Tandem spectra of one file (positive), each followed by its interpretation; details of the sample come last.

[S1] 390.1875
86.0971 100 C5H12N+
132.1021 64 C6H14NO2+
84.0451 32 C4H6NO+
198.1127 26 C10H16NO3+
130.0501 22 C5H8NO3+
261.1452 19 C11H21N2O5+
244.1186 16 C11H18NO5+
142.0500 10 C6H8NO3+
168.0653 6 C8H10NO3+
241.0814 6
195.0766 5 C9H11N2O3+
86.0605 5 C4H8NO+
102.0553 5 C4H8NO2+
243.1338 4
Call: C16H28N3O8+; most likely C16H27N3O8 as [M+H]+. No structure assigned. Class: Carboxylic acids and derivatives. Estimated probability 1.00. Elutes at 3.3 min.
Possible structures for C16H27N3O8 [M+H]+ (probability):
CC(C)CC(NC(=O)CCC(NC(=O)CCC(N)C(=O)O)C(=O)O)C(=O)O (in silico): 0.19
other: 0.81

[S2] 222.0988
165.0648 100 C6H7N5O+•
222.0989 32 precursor
166.0726 13 C6H8N5O+ loss of C3H4O
Call: C9H12N5O2+; most likely C9H11N5O2 as [M+H]+. No structure assigned. Class: Pteridines and derivatives. Estimated probability 0.99. Elutes at 3.3 min.
Possible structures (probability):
Isosepiapterin, CCC(=O)C1=Nc2c([nH]c(N)nc2=O)NC1 as [M+H]+: 0.30
Dihydrobiopterin, CC(O)C(O)C1=Nc2c([nH]c(N)nc2=O)NC1 as [M+H-H2O]+: 0.04
other: 0.66

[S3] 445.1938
60.0452 100 C2H6NO+
86.0970 35 C5H12N+
221.0771 30 C7H13N2O6+
134.0450 28 C4H8NO4+
197.1287 25 C10H17N2O2+
84.0450 12 C4H6NO+
203.0667 11 C7H11N2O5+
225.1232 8 C11H17N2O3+
88.0396 6 C3H6NO2+
312.1534 5
129.0663 4 C5H9N2O2+
224.7664 4
185.0562 4
116.0345 4
Call: C18H29N4O9+; most likely C18H28N4O9 as [M+H]+. No structure assigned. Class: Polypeptides. Estimated probability 0.99. Elutes at 3.5 min.
Possible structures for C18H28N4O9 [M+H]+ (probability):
CC(C)CC(NC(=O)C1CCC(=O)N1)C(=O)NC(CO)C(=O)NC(CC(=O)O)C(=O)O (in silico): 0.17
CCC(C)C(NC(=O)C1CCC(=O)N1)C(=O)NC(CO)C(=O)NC(CC(=O)O)C(=O)O (in silico): 0.03
other: 0.80

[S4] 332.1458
157.0609 100 C6H9N2O3+
198.1128 37 C10H16NO3+
84.0451 30 C4H6NO+
130.0502 30 C5H8NO3+
86.0970 13 C5H12N+
111.0556 13 C5H7N2O+
68.0501 12 C4H6N+
224.7592 11
74.0970 10 C4H12N+
170.1180 9 C9H16NO2+
114.0559 7 C5H8NO2+
69.0585 7
Call: Formula C13H21N3O7 ([M+H]+), rings plus double bonds: 5. No structure assigned. Elutes at 3.6 min.

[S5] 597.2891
70.0659 100 C4H8N+
169.1339 61 C9H17N2O+
197.1292 22 C10H17N2O2+
344.1822 16 C15H26N3O6+
222.0766 8 C11H12NO4+
72.0813 7 C4H10N+
351.1660 6 C15H27O9+
222.0555 5 C14H8NO2+
148.0603 4 C5H10NO4+
303.3399 4
70.0232 4
247.1272 4
53.0586 4
584.1224 4
Call: C26H41N6O10+; most likely C26H40N6O10 as [M+H]+. No structure assigned. Class: Polypeptides. Estimated probability 0.94. Elutes at 3.6 min.

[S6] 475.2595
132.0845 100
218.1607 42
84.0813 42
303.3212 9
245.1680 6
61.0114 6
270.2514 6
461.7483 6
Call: No annotation. Elutes at 3.7 min.

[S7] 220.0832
220.0831 100 precursor
202.0726 22 C9H8N5O+ loss of H2O
192.0882 14 C8H10N5O+ loss of CO
185.0460 11 C9H5N4O+ loss of H2O + NH3
175.0617 10 C8H7N4O+ loss of CH3NO
159.0667 7 C8H7N4+ loss of CH3NO2
177.0773 6 C8H9N4O+ loss of HNCO
164.0569 4 C6H6N5O+ (*c1cnc2[nH]c(N)nc(=O)c2n1)
178.0732 4 C7H8N5O+ loss of C2H2O
193.0723 3 C8H9N4O2+ loss of HCN
160.0508 2 C8H6N3O+ loss of CH4N2O
203.0570 2 C9H7N4O2+ loss of NH3
134.0715 2 C7H8N3+ loss of C2H2N2O2
165.0775 2 C7H9N4O+ loss of C2HNO
Call: Level 2: C9H9N5O2 | [M+H]+ | CCC(=O)c1cnc2[nH]c(N)nc(=O)c2n1. Elutes at 3.8 min.

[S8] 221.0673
203.0565 100 C9H7N4O2+ loss of H2O
221.0667 82 precursor
160.0507 61 C8H6N3O+ loss of CH3NO2
186.0300 38
132.0559 24 C7H6N3+ loss of C2H3NO3
165.0409 16 C6H5N4O2+ (*c1cnc2[nH]c(=O)[nH]c(=O)c2n1)
105.0452 8 C6H5N2+
185.0460 6 C9H5N4O+ loss of 2 H2O
158.0351 4
166.0249 4 C6H4N3O3+ loss of C3H5N
Call: Neutral formula C9H8N4O3 ([M+H]+); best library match 6-propionylpteridine-2,4(1H,3H)-dione, SMILES CCC(=O)c1cnc2[nH]c(=O)[nH]c(=O)c2n1. Stereochemistry is not determined. Elutes at 3.8 min.

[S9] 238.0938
221.0672 100 C9H9N4O3+ loss of NH3
203.0569 40 C9H7N4O2+ loss of H2O + NH3
160.0507 14 C8H6N3O+ loss of CH6N2O2
186.0297 6
132.0559 3
220.0825 3
Call: C9H12N5O3+; most likely C9H11N5O3 as [M+H]+. No structure assigned. Estimated probability 0.91. Elutes at 3.8 min.

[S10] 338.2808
84.0815 100 C5H10N+
139.1232 35 C8H15N2+
281.2230 31 C16H29N2O2+ loss of C3H7N
82.0658 21 C5H8N+
100.0761 13 C5H10NO+
320.2691 11
227.2117 8 C13H27N2O+
277.2275 8 C17H29N2O+ loss of C2H7NO
253.2278 8 C15H29N2O+ loss of C4H7NO
96.0811 7 C6H10N+
338.2794 6 precursor
218.2200 6
218.2464 5
58.0658 5 C3H8N+
Call: C19H36N3O2+; most likely C19H35N3O2 as [M+H]+. No structure assigned. Estimated probability 0.87. Elutes at 3.9 min.

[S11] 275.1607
100.1126 100 C6H14N+
84.0451 41 C4H6NO+
146.1178 37 C7H16NO2+
130.0505 13 C5H8NO3+
212.1286 11 C11H18NO3+ loss of CH5NO2
258.1326 8
86.0967 5 C5H12N+
Call: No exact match. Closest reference: gamma-Glutamylleucine, CC(C)CC(NC(=O)CCC(N)C(=O)O)C(=O)O ([M+H]+ 261.1445), shifted by +14.0157 (+CH2). 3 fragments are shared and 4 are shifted. Formula C12H22N2O5, [M+H]+. Most simply one more CH2 (methylated form or homolog), position undetermined. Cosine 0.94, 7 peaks. Elutes at 4.0 min.

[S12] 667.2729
188.0708 100 C11H10NO2+
205.0974 27 C11H13N2O2+
146.0602 15 C9H8NO+
334.1404 14 C16H20N3O5+
159.0919 8 C10H11N2+
84.0451 7 C4H6NO+
225.1029 6 C14H13N2O+
130.0500 4 C5H8NO3+
Call: The ion is C32H39N6O10+. Class: Carboxylic acids and derivatives. Estimated probability 1.00. Elutes at 4.2 min.
Possible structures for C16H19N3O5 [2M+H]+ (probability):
Golotimod, NC(CCC(=O)NC(Cc1c[nH]c2ccccc12)C(=O)O)C(=O)O: 0.30
other: 0.70

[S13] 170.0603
170.0604 100 precursor
142.0655 20 C10H8N+ loss of CO
115.0547 11 C9H7+ loss of C2HNO
92.0500 5
93.0577 5
53.9434 1
Call: The ion is C11H8NO+. Estimated probability 1.00. Elutes at 4.2 min.

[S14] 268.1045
169.0610 100 C7H9N2O3+ loss of C3H5N3O
236.0782 76 C9H10N5O3+ loss of CH4O
141.0661 53 C6H9N2O2+
168.0769 44 C7H10N3O2+
86.0356 34
268.1045 13 precursor
125.0711 7 C6H9N2O+
236.1052 5
150.0661 4 C7H8N3O+
222.9031 4
118.0611 4
193.0724 3
194.0559 3
136.0620 3
Call: C10H14N5O4+; most likely C10H13N5O4 as [M+H]+. No structure assigned. Class: Diazines. Estimated probability 0.98. Elutes at 4.4 min.

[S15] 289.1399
86.0971 100 C5H12N+
84.0451 54 C4H6NO+
132.1019 26 C6H14NO2+
130.0502 16 C5H8NO3+
112.0394 9 C5H6NO2+
201.0481 7
275.1907 6
159.8827 6
217.1158 6
176.8607 5
210.0764 5 C10H12NO4+ loss of C2H9NO2
Call: C12H21N2O6+; most likely C12H20N2O6 as [M+H]+. No structure assigned. Class: Carboxylic acids and derivatives. Estimated probability 0.97. Elutes at 4.4 min.

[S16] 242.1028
196.0972 100 C10H14NO3+ loss of CH2O2
130.0502 81 C5H8NO3+
84.0451 76 C4H6NO+
86.0972 18 C5H12N+
113.0604 17 C6H9O2+
158.0449 17 C6H8NO4+ loss of C5H8O
69.0707 14 C5H9+
242.1033 12 precursor
128.0347 11 C5H6NO3+
150.0919 11 C9H12NO+ loss of C2H4O4
95.0499 8 C6H7O+
224.7422 8
112.0401 7 C5H6NO2+
178.0859 6 C10H12NO2+ loss of CH2O2 + H2O
Call: The ion is C11H16NO5+. Class: Carboxylic acids and derivatives. Estimated probability 1.00. Elutes at 4.4 min.

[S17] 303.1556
130.0502 100 C5H8NO3+
86.0971 67 C5H12N+
198.1127 29 C10H16NO3+
132.1023 20 C6H14NO2+
84.0449 20 C4H6NO+
219.8436 9
86.0604 8 C4H8NO+
152.1072 7 C9H14NO+
172.0604 6 C7H10NO4+
142.0506 4 C6H8NO3+
261.1465 3
257.1515 3
Call: C13H23N2O6+; most likely C13H22N2O6 as [M+H]+. No structure assigned. Class: Carboxylic acids and derivatives. Estimated probability 1.00. Elutes at 4.5 min.
Possible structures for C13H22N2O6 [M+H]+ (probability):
CC(=O)NC(CCC(=O)NC(CC(C)C)C(=O)O)C(=O)O (in silico): 0.19
other: 0.81

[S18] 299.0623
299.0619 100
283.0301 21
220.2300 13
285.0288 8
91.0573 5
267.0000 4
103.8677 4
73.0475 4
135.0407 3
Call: Unassigned. Elutes at 4.6 min.

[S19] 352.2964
84.0814 100 C5H10N+
139.1231 39 C8H15N2+
295.2383 31 C17H31N2O2+ loss of C3H7N
82.0657 21 C5H8N+
334.2859 13 C20H36N3O+ loss of H2O
100.0763 10 C5H10NO+
267.2427 8
241.2273 7
96.0814 6 C6H10N+
291.2423 6
352.2972 5 precursor
253.2280 5 C15H29N2O+ loss of C5H9NO
126.0918 4 C7H12NO+
58.0658 4
Call: The ion is C20H38N3O2+. Estimated probability 0.99. Elutes at 4.8 min.

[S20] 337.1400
130.0502 100 C5H8NO3+
120.0811 81 C8H10N+
186.0914 30 C12H12NO+
166.0863 24 C9H12NO2+
84.0449 21 C4H6NO+
232.0968 11 C13H14NO3+
224.7425 4
172.0601 4 C7H10NO4+
277.1186 3
Call: C16H21N2O6+; most likely C16H20N2O6 as [M+H]+. No structure assigned. Class: Carboxylic acids and derivatives. Estimated probability 1.00. Elutes at 5.0 min.
Possible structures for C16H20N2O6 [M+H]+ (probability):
CC(=O)NC(CCC(=O)NC(Cc1ccccc1)C(=O)O)C(=O)O (in silico): 0.19
other: 0.81

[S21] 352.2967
84.0814 100 C5H10N+
139.1234 44 C8H15N2+
114.0918 42 C6H12NO+
295.2381 32 C17H31N2O2+ loss of C3H7N
82.0657 23 C5H8N+
352.2951 17 precursor
100.0761 12 C5H10NO+
96.0816 7 C6H10N+
334.2867 7 C20H36N3O+ loss of H2O
320.2697 6
225.1957 5
58.0659 5 C3H8N+
126.0910 4
251.2139 4
Call: The ion is C20H38N3O2+. Estimated probability 0.99. Elutes at 5.1 min.

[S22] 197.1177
179.1069 100 C11H15O2+ loss of H2O
197.1176 60 precursor
133.1016 54 C10H13+ loss of CH2O2 + H2O
135.1170 51 C10H15+ loss of CH2O3
107.0860 48 C8H11+ loss of C3H6O3
161.0967 29 C11H13O+ loss of 2 H2O
93.0705 12 C7H9+
105.0700 11 C8H9+ loss of C3H8O3
121.0648 8 C8H9O+ loss of C3H8O2
142.9821 8
119.0856 7 C9H11+ loss of C2H6O3
151.1130 7 C10H15O+ loss of CH2O2
95.0501 6 C6H7O+
69.0250 6
Call: Putatively Loliolide (C11H16O3, [M+H]+): CC1(C)CC(O)CC2(C)OC(=O)C=C12. (Organoheterocyclic compounds / Benzofurans). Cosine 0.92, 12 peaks. Elutes at 5.2 min.

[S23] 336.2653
336.2649 100 precursor
277.2284 23 C17H29N2O+ loss of C2H5NO
85.0765 22 C4H9N2+
318.2546 13 C19H32N3O+ loss of H2O
86.0606 10 C4H8NO+
204.1242 7
250.1814 7 C15H24NO2+ loss of C4H10N2
163.1233 7 C10H15N2+
260.1999 6
101.0714 5 C4H9N2O+
67.0293 3 C3H3N2+
Call: Tentative composition C19H34N3O2+. Estimated probability 0.70. Elutes at 5.3 min.
Possible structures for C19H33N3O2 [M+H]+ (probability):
CC(=O)NCC1C=C(C)C(CC(=O)N2CCNCC2)CC1C(C)C (in silico): 0.14
other: 0.86

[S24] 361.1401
273.1234 100 C15H17N2O3+ loss of C3H4O3
301.1181 47
255.1125 43
219.2740 32
283.1076 32
227.1185 22 C14H15N2O+
200.0947 14 C12H12N2O+•
213.1037 13 C13H13N2O+
361.1401 12 precursor
333.1455 12 C17H21N2O5+ loss of CO
199.1238 10 C13H15N2+
315.1351 10 C17H19N2O4+ loss of CH2O2
303.3164 7
99.9054 5
Call: C18H21N2O6+; most likely C18H20N2O6 as [M+H]+. No structure assigned. Estimated probability 0.94. Elutes at 5.3 min.
Possible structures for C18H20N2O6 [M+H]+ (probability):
CC1=C(CCC(=O)O)C(=Cc2[nH]c(C=O)c(C)c2CCC(=O)O)NC1=O (in silico): 0.09
Cc1c(-c2[nH]c(C=O)c(CCC(=O)O)c2C)[nH]c(C=O)c1CCC(=O)O (in silico): 0.03
Cc1c(C=O)[nH]c(-c2[nH]c(C=O)c(C)c2CCC(=O)O)c1CCC(=O)O (in silico): 0.03
other: 0.85

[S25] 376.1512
130.0502 100 C5H8NO3+
188.0707 81 C11H10NO2+
159.0920 73 C10H11N2+
225.1026 60 C14H13N2O+
84.0450 19 C4H6NO+
146.0605 18 C9H8NO+
205.0970 15 C11H13N2O2+
132.0809 8 C9H10N+
271.1084 7 C15H15N2O3+
172.0613 6 C7H10NO4+
144.0807 5 C10H10N+
303.3336 5
330.1449 4
Call: C18H22N3O6+; most likely C18H21N3O6 as [M+H]+. No structure assigned. Estimated probability 1.00. Elutes at 5.5 min.
Possible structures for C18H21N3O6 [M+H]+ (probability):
CC(=O)NC(CCC(=O)NC(Cc1c[nH]c2ccccc12)C(=O)O)C(=O)O (in silico): 0.22
other: 0.78

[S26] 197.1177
179.1069 100 C11H15O2+ loss of H2O
197.1175 61 precursor
135.1169 46 C10H15+ loss of CH2O3
133.1015 41 C10H13+ loss of CH2O2 + H2O
107.0860 38 C8H11+ loss of C3H6O3
161.0966 25 C11H13O+ loss of 2 H2O
93.0702 11 C7H9+
105.0699 7 C8H9+ loss of C3H8O3
119.0858 6 C9H11+ loss of C2H6O3
151.1118 5 C10H15O+ loss of CH2O2
91.0548 5 C7H7+
95.0497 5 C6H7O+
137.0958 4 C9H13O+ loss of C2H4O2
121.0650 4 C8H9O+ loss of C3H8O2
Call: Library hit: Loliolide; C11H16O3; [M+H]+; C1(=O)C=C2C(C)(C)CC(O)CC2(C)O1. Class: Benzofurans. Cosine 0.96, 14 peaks. Elutes at 5.7 min.

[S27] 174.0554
146.0602 100 C9H8NO+ loss of CO
174.0552 53 precursor
132.0447 49 C8H6NO+ loss of C2H2O
132.0811 19
118.0656 19 C8H8N+ loss of C2O2
128.0492 6 C9H6N+ loss of CH2O2
159.1050 6
67.9205 4
65.9267 3
Call: The ion is C10H8NO2+. Estimated probability 1.00. Elutes at 5.8 min.

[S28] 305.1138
188.0709 100 C11H10NO2+ (*C(Cc1c[nH]c2ccccc12)C(=O)O)
159.0919 72 C10H11N2+ tryptophan immonium
146.0601 48 C9H8NO+
130.0654 34 C9H8N+ indolylmethyl (quinolinium)
259.1083 23 C14H15N2O3+ loss of CH2O2
101.0239 19 C4H5O3+ (*C(=O)CCC(=O)O)
241.0975 18 C14H13N2O2+ loss of CH2O2 + H2O
132.0810 12 C9H10N+ (*Cc1c[nH]c2ccccc12)
170.0606 11 C11H8NO+
220.2611 9
144.0809 7 C10H10N+
118.0654 6 C8H8N+ (*c1c[nH]c2ccccc12)
205.0966 5
213.1026 4 C13H13N2O+ loss of C2H4O4
Call: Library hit: 2-(3-carboxypropanoylamino)-3-indol-3-ylpropanoic acid; C15H16N2O5; [M+H]+; O=C(O)CCC(=O)NC(Cc1c[nH]c2ccccc12)C(=O)O. Stereochemistry is not determined. Elutes at 5.8 min.

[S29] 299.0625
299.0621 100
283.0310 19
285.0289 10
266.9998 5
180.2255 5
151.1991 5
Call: No confident match or formula. Elutes at 5.9 min.

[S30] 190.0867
190.0865 100 precursor
121.0651 66 C8H9O+ loss of C3H3NO
162.0916 58 C10H12NO+ loss of CO
134.0965 18 C9H12N+ loss of C2O2
91.0546 14 C7H7+ loss of C4H5NO2
147.0683 13 C9H9NO+•
95.0496 7 C6H7O+ loss of C5H5NO
133.0527 7 C8H7NO+•
175.0627 6
169.0523 6
105.0447 4
117.0699 4 C9H9+ loss of C2H3NO2
146.0604 3 C9H8NO+ loss of C2H4O
155.9398 3
Call: The ion is C11H12NO2+. Estimated probability 1.00. Elutes at 5.9 min.

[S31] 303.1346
285.1238 100 C16H17N2O3+ loss of H2O
257.1286 42 C15H17N2O2+ loss of CH2O2
243.1133 42 C14H15N2O2+ loss of C2H4O2
215.0818 11 C12H11N2O2+ loss of C4H8O2
228.0892 8
229.1330 7
212.1061 7
229.0972 5 C13H13N2O2+ loss of C3H6O2
227.0845 4
242.1055 4
240.1020 4
54.9638 4
Call: C16H19N2O4+; most likely C16H18N2O4 as [M+H]+. No structure assigned. Estimated probability 0.97. Elutes at 6.0 min.
Possible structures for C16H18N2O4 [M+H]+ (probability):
C=CC1=C(C)C(=CC2=C(C)C(CCC(=O)O)C(=O)N2)NC1=O: 0.22
C=CC1=C(C)C(=O)NC1=CC1=C(C)C(CCC(=O)O)C(=O)N1: 0.22
other: 0.56

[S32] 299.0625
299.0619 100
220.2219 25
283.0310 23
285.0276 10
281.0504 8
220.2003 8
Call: No annotation. Elutes at 6.1 min.

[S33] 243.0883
243.0879 100 precursor
172.0872 26 C10H10N3+ loss of C2HNO2
216.0768 25 C11H10N3O2+ loss of HCN
200.0823 5 C11H10N3O+ loss of HNCO
198.0662 4 C11H8N3O+ loss of CH3NO
125.8652 2
Call: lumichrome, Cc1cc2nc3[nH]c(=O)[nH]c(=O)c3nc2cc1C; C12H10N4O2, [M+H]+. No standard was run. Class: Pteridines and derivatives. Estimated probability 0.95. Elutes at 6.2 min.
Possible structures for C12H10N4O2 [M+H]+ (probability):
lumichrome, Cc1cc2nc3[nH]c(=O)[nH]c(=O)c3nc2cc1C: 0.95
other: 0.05

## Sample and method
Organism: Synechococcus elongatus
Mass spectrometer: Q Exactive HF
Extract: 80% methanol
Treatment: CutA protein flow injection
Genotype: cutA knockout
Project: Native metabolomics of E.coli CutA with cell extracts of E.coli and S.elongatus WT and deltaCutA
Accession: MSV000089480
